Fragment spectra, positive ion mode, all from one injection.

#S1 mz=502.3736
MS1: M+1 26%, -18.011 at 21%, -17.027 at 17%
MEDIUM (8-33%) at m/z 394.2864 247.2063 177.1134 102.1192 85.1010 [C6H13+] 79.0764.
TALL (above 33% of base peak) at m/z 359.2046 291.2328 165.0905 [C10H13O2+] 133.0860 121.0650 [C8H9O+] 89.0597 88.1117 68.0351.
Assignment: Composition C27H52NO7+; not identified further. Class: Benzene and substituted derivatives. RT 2.8 min. CE 30.

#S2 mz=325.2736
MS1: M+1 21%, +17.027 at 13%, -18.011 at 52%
MEDIUM (8-33%) at m/z 149.1325 [C11H17+] 135.1163 [C10H15+] 123.0798 [C8H11O+] 121.1009 [C9H13+] 109.1010 [C8H13+] 97.1014 [C7H13+] 95.0852 [C7H11+] 81.0703 [C6H9+] 69.0697 [C5H9+] 57.0698 [C4H9+] 57.0334 [C3H5O+].
TALL (above 33% of base peak) at m/z 325.2735 [C20H37O3+ (precursor)].
Assignment: Composition C20H37O3+; not identified further. RT 2.8 min. CE 30.

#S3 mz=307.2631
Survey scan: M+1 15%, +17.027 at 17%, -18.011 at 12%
TALL (above 33% of base peak) at m/z 282.2202 195.1757 177.1640 [C13H21+] 139.1121 [C9H15O+] 95.0855 [C7H11+] 83.0491 [C5H7O+].
Assignment: Composition C20H35O2+; not identified further. Class: Prenol lipids. RT 2.8 min. CE 30.
Possible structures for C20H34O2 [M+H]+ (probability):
16-hydroxy-2,6,10,14-tetramethylhexadeca-2,6,14-trien-4-one, CC(C)=CC(=O)CC(C)=CCCC(C)CCCC(C)=CCO (0.25)
something else (0.75)

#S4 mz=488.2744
MEDIUM (8-33%) at m/z 327.1724 223.9784 95.0855 [C7H11+] 88.1121 [C5H14N+].
TALL (above 33% of base peak) at m/z 445.2327 [C20H39NaO7P+ loss of C2H5N] 325.2739 [C20H37O3+] 164.0086 [C2H8NNaO4P+] 120.9662.
Assignment: Likely formula C22H44NO7P ([M+Na]+, ion C22H44NNaO7P+). Class: Glycerophospholipids. RT 2.8 min. CE 30.

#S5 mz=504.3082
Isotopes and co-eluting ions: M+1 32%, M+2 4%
SHORT (below 8%) at m/z 363.3478 363.2294 332.2948 121.1010 [C9H13+] 109.1009 [C8H13+] 107.0856 93.0699 81.0698 [C6H9+] 79.0541 69.0699 67.0540 [C5H7+].
MEDIUM (8-33%) at m/z 364.2927 95.0851 [C7H11+].
TALL (above 33% of base peak) at m/z 363.2891 [C23H39O3+].
Assignment: Lipid: LPE 20:3 (C25H46NO7P, [M+H]+). RT 2.8 min. CE 30.

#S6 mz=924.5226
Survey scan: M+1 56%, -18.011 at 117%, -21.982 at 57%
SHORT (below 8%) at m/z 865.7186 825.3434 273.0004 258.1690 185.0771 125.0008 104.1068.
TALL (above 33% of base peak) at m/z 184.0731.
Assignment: No annotation. RT 2.9 min. CE 30.

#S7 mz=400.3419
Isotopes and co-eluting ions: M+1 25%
SHORT (below 8%) at m/z 283.2625 247.8503 239.2374 144.1025 [C7H14NO2+] 102.1275 88.1121 [C5H14N+].
MEDIUM (8-33%) at m/z 341.2698 60.0808 [C3H10N+].
TALL (above 33% of base peak) at m/z 400.3420 [C23H46NO4+ (precursor)] 85.0282 [C4H5O2+].
Assignment: Composition C23H46NO4+; not identified further. Class: Fatty Acyls. RT 2.9 min. CE 30.

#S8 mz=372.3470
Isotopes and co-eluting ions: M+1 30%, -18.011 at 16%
SHORT (below 8%) at m/z 163.0776 102.1271 [C6H16N+].
MEDIUM (8-33%) at m/z 88.1123 [C5H14N+].
TALL (above 33% of base peak) at m/z 372.3481 [C22H46NO3+ (precursor)] 283.2632 [C18H35O2+ loss of C4H11NO].
Assignment: Composition C22H46NO3+; not identified further. RT 2.9 min. CE 30.

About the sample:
Organism or sample type: Caenorhabditis elegans
Acquired on: Thermo Orbitrap ID-X Tribrid
Study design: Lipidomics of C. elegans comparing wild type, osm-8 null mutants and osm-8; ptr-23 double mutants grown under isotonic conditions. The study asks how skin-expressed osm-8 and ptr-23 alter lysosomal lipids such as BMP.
Sample metadata: material: whole worms (day 1 adults); time: day 1 adult; genotype: wild type; medium: NGM plates with OP50, 51 mM NaCl; method: positive mode lipidomics, C18
Dataset: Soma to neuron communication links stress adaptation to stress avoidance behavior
